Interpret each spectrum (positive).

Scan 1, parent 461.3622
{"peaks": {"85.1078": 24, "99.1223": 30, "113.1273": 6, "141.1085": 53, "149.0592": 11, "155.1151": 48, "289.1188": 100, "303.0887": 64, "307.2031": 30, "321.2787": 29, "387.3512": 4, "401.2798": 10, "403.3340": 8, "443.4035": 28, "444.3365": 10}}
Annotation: Not annotated. It comes off at 78.6 min.

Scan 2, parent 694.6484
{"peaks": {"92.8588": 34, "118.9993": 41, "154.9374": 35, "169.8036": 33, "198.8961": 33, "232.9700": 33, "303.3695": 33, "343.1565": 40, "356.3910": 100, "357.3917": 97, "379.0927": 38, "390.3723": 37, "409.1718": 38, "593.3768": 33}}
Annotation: No annotation. It comes off at 73.2 min.

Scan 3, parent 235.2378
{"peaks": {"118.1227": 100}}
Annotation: Composition C12H31N2O2+; not identified further. Confidence 0.97. It comes off at 78.8 min.
Annotated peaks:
  m/z 118.1227 C6H16NO+

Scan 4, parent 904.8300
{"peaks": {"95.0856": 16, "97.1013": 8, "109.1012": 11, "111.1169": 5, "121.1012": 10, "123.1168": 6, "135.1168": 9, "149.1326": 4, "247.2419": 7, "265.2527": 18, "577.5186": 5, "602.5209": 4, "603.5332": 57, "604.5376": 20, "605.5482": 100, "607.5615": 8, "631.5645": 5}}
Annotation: Level 3: TG 54:2 | C57H106O6 | [M+NH4]+. It comes off at 78.0 min.
Annotated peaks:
  m/z 631.5645 C41H75O4+
  m/z 607.5615 C39H75O4+
  m/z 605.5482 C39H73O4+
  m/z 603.5332 C39H71O4+
  m/z 577.5186 C37H69O4+
  m/z 265.2527 C18H33O+
  m/z 247.2419 C18H31+
  m/z 149.1326 C11H17+
  m/z 135.1168 C10H15+
  m/z 123.1168 C9H15+
  m/z 121.1012 C9H13+
  m/z 111.1169 C8H15+
  m/z 109.1012 C8H13+
  m/z 97.1013 C7H13+
  m/z 95.0856 C7H11+

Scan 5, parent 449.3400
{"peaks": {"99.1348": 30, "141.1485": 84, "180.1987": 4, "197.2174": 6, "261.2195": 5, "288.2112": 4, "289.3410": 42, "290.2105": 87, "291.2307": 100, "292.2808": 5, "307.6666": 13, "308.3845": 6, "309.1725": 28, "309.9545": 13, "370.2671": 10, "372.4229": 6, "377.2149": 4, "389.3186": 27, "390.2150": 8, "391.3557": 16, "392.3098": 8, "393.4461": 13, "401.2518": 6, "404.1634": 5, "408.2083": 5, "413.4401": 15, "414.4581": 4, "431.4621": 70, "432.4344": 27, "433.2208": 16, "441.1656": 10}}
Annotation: Unassigned. It comes off at 78.2 min.

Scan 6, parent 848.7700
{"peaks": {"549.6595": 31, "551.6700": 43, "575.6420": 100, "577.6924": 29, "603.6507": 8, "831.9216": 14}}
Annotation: No confident match or formula. It comes off at 78.4 min.

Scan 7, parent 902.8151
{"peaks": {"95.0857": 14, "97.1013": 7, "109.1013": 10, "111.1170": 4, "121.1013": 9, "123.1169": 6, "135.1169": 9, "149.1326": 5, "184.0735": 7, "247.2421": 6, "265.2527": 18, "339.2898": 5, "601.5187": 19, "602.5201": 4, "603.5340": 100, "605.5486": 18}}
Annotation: triacylglycerol; TG 54:3; C57H104O6; [M+NH4]+. It comes off at 79.8 min.
Annotated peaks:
  m/z 605.5486 C39H73O4+
  m/z 603.5340 C39H71O4+
  m/z 601.5187 C39H69O4+
  m/z 339.2898 C21H39O3+
  m/z 265.2527 C18H33O+
  m/z 247.2421 C18H31+
  m/z 149.1326 C11H17+
  m/z 135.1169 C10H15+
  m/z 123.1169 C9H15+
  m/z 121.1013 C9H13+
  m/z 111.1170 C8H15+
  m/z 109.1013 C8H13+
  m/z 97.1013 C7H13+
  m/z 95.0857 C7H11+

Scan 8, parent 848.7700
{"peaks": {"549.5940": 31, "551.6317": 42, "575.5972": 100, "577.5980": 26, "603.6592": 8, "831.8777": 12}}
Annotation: Unassigned. It comes off at 76.2 min.

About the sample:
Species: Mus musculus; MERS coronavirus
Acquired on: LTQ Orbitrap Velos
Study design: Lipidomics of lungs from hDPP4 transgenic mice infected with mouse-adapted icMERS-CoV at two doses, compared with mock-infected controls, sampled on days 2, 4 and 7. The study is part of a multi-omics compendium of host responses to viral infection.
Sample metadata: method: lipidomics LC-MS/MS positive mode, LTQ Orbitrap Velos, HSS T3; dose: 5x10^4 pfu; time: day 2; material: lung; strain: C57BL/6J-hDPP4; treatment: icMERS-CoV MA1 infection, 5x10^4 pfu
Project: Mouse lung lipidome response to an icMERS coronavirus MM001
